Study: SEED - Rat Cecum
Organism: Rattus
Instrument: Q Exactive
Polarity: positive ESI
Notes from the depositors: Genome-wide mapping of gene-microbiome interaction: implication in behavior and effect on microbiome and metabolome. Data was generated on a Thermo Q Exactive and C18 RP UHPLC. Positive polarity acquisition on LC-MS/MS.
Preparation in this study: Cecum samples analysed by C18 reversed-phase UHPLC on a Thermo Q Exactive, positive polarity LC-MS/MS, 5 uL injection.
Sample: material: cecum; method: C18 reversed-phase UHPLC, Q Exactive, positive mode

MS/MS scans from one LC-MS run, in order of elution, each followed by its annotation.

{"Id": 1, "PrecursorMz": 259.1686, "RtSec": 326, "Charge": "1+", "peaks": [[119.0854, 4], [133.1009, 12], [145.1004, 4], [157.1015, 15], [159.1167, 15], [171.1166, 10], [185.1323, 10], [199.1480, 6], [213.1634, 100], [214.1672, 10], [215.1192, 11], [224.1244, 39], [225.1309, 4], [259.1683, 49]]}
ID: The ion is C17H23O2+.
Ranked candidates for C17H22O2 [M+H]+: C=C1CCC2C(OC(=O)C23CC3C)C2C(=C)CCC12: 0.10 | none of these: 0.90
Annotated peaks: 119.0854 = C9H11+ | 133.1009 = C10H13+ | 145.1004 = C11H13+ | 157.1015 = C12H13+ | 159.1167 = C12H15+ | 171.1166 = C13H15+ | 185.1323 = C14H17+ | 199.1480 = C15H19+ | 213.1634 = C16H21+ | 259.1683 = C17H23O2+ precursor

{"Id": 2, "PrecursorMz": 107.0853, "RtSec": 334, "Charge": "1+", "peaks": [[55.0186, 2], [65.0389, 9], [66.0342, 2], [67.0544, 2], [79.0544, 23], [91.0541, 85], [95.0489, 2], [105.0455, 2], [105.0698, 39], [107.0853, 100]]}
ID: The ion is C8H11+.
Annotated peaks: 65.0389 = C5H5+ | 79.0544 = C6H7+ | 91.0541 = C7H7+ | 107.0853 = C8H11+ precursor

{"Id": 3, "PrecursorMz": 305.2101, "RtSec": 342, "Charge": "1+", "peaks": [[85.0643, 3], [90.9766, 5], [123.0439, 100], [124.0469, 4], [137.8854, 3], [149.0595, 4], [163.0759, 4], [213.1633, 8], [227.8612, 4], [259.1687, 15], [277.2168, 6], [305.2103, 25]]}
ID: The ion is C19H29O3+. This ion alone may not settle the call.
Annotated peaks: 123.0439 = C7H7O2+ | 149.0595 = C9H9O2+ | 163.0759 = C10H11O2+ | 213.1633 = C16H21+ | 259.1687 = C17H23O2+ | 277.2168 = C18H29O2+ | 305.2103 = C19H29O3+ precursor

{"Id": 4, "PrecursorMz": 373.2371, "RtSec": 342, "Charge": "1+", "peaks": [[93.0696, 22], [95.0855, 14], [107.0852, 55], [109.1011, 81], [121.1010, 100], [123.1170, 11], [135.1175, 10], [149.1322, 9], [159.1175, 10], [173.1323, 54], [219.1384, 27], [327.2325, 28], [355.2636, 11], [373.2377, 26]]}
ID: The ion is C23H33O4+.
Annotated peaks: 93.0696 = C7H9+ | 95.0855 = C7H11+ | 107.0852 = C8H11+ | 109.1011 = C8H13+ | 121.1010 = C9H13+ | 123.1170 = C9H15+ | 135.1175 = C10H15+ | 149.1322 = C11H17+ | 159.1175 = C12H15+ | 173.1323 = C13H17+ | 219.1384 = C14H19O2+ | 327.2325 = C22H31O2+ | 373.2377 = C23H33O4+ precursor

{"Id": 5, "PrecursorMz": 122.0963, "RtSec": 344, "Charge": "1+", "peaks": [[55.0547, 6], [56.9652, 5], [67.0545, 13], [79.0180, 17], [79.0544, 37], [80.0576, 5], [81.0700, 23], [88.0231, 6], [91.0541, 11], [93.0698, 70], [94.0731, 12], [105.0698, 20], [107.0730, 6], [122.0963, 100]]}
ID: The ion is C8H12N+.
Annotated peaks: 55.0547 = C4H7+ | 67.0545 = C5H7+ | 79.0544 = C6H7+ | 81.0700 = C6H9+ | 91.0541 = C7H7+ | 93.0698 = C7H9+ | 105.0698 = C8H9+ | 122.0963 = C8H12N+ precursor

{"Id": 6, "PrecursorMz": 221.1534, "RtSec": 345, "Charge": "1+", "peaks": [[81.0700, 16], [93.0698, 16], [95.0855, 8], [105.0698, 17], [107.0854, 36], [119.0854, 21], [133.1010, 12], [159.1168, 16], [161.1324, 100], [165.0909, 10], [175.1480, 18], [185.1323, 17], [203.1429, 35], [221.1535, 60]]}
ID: Level 3: related to the [M+H-H2O]+ ion of Walleminone, C=C1CC(O)C(O)C(C)C(=O)CC2C1CC2(C)C, with -CH2 (-14.0157 Da). That gives C14H21O2+. The scaffold is a hypothesis.
Annotated peaks: 81.0700 = C6H9+ | 93.0698 = C7H9+ | 95.0855 = C7H11+ | 105.0698 = C8H9+ | 107.0854 = C8H11+ | 119.0854 = C9H11+ | 133.1010 = C10H13+ | 159.1168 = C12H15+ | 161.1324 = C12H17+ | 165.0909 = C10H13O2+ | 175.1480 = C13H19+ | 185.1323 = C14H17+ | 203.1429 = C14H19O+ | 221.1535 = C14H21O2+ precursor

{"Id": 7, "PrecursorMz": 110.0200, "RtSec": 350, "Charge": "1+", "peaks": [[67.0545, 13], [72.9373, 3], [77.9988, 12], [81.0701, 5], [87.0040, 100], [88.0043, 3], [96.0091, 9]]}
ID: Unassigned.

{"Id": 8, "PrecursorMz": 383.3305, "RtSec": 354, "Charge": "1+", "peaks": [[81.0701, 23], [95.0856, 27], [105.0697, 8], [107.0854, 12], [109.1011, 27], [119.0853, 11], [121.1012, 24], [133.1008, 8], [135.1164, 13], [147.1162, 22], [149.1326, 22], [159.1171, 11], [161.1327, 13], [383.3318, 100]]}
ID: The ion is C27H43O+. Likely class: Steroids and steroid derivatives.
Annotated peaks: 81.0701 = C6H9+ | 95.0856 = C7H11+ | 105.0697 = C8H9+ | 107.0854 = C8H11+ | 109.1011 = C8H13+ | 119.0853 = C9H11+ | 121.1012 = C9H13+ | 133.1008 = C10H13+ | 135.1164 = C10H15+ | 147.1162 = C11H15+ | 149.1326 = C11H17+ | 159.1171 = C12H15+ | 161.1327 = C12H17+ | 383.3318 = C27H43O+ precursor

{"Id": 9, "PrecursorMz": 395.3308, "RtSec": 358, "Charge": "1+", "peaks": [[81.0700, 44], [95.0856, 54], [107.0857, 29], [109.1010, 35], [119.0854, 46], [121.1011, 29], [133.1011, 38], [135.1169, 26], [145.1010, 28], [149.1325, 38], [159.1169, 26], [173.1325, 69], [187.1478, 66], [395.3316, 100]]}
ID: The ion is C28H43O+.
Annotated peaks: 81.0700 = C6H9+ | 95.0856 = C7H11+ | 107.0857 = C8H11+ | 109.1010 = C8H13+ | 119.0854 = C9H11+ | 121.1011 = C9H13+ | 133.1011 = C10H13+ | 135.1169 = C10H15+ | 145.1010 = C11H13+ | 149.1325 = C11H17+ | 159.1169 = C12H15+ | 173.1325 = C13H17+ | 187.1478 = C14H19+ | 395.3316 = C28H43O+ precursor

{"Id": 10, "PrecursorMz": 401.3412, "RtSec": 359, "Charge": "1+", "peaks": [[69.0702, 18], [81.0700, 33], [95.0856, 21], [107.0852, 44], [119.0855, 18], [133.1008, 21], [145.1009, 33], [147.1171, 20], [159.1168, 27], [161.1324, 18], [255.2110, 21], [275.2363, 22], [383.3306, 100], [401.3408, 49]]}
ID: The ion is C27H45O2+. Likely class: Steroids and steroid derivatives.
Annotated peaks: 69.0702 = C5H9+ | 81.0700 = C6H9+ | 95.0856 = C7H11+ | 107.0852 = C8H11+ | 119.0855 = C9H11+ | 133.1008 = C10H13+ | 145.1009 = C11H13+ | 147.1171 = C11H15+ | 159.1168 = C12H15+ | 161.1324 = C12H17+ | 255.2110 = C19H27+ | 275.2363 = C19H31O+ | 383.3306 = C27H43O+ | 401.3408 = C27H45O2+ precursor

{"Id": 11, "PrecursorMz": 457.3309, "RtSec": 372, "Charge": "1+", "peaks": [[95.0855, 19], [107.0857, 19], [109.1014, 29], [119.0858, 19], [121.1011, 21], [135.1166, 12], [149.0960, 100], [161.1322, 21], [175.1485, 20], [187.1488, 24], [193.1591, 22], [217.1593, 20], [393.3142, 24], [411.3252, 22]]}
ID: Ion C29H45O4+, likely [M+H]+ of C29H44O4; structure open.
Ranked candidates for C29H44O4 [M+H]+: 30-Norhederagenin, C=C1CCC2(C(=O)O)CCC3(C)C(=CCC4C5(C)CCC(O)C(C)(CO)C5CCC43C)C2C1: 0.11 | CC(C)=CCCC1=C2C(CC3(C)C2CC(O)C2C4(C)CCC(O)C(C)C4CCC23C)OC1=O: 0.04 | none of these: 0.85
Annotated peaks: 95.0855 = C7H11+ | 107.0857 = C8H11+ | 109.1014 = C8H13+ | 119.0858 = C9H11+ | 121.1011 = C9H13+ | 135.1166 = C10H15+ | 149.0960 = C10H13O+ | 161.1322 = C12H17+ | 175.1485 = C13H19+ | 187.1488 = C14H19+ | 193.1591 = C13H21O+ | 217.1593 = C15H21O+ | 393.3142 = C28H41O+ | 411.3252 = C28H43O2+

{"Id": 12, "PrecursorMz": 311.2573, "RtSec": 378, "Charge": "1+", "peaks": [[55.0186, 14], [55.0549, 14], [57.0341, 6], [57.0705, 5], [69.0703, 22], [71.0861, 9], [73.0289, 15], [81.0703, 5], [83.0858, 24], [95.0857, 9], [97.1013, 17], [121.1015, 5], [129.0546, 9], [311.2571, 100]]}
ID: The ion is C19H35O3+.
Annotated peaks: 55.0186 = C3H3O+ | 55.0549 = C4H7+ | 57.0341 = C3H5O+ | 57.0705 = C4H9+ | 69.0703 = C5H9+ | 71.0861 = C5H11+ | 73.0289 = C3H5O2+ | 81.0703 = C6H9+ | 83.0858 = C6H11+ | 95.0857 = C7H11+ | 97.1013 = C7H13+ | 121.1015 = C9H13+ | 129.0546 = C6H9O3+ | 311.2571 = C19H35O3+ precursor
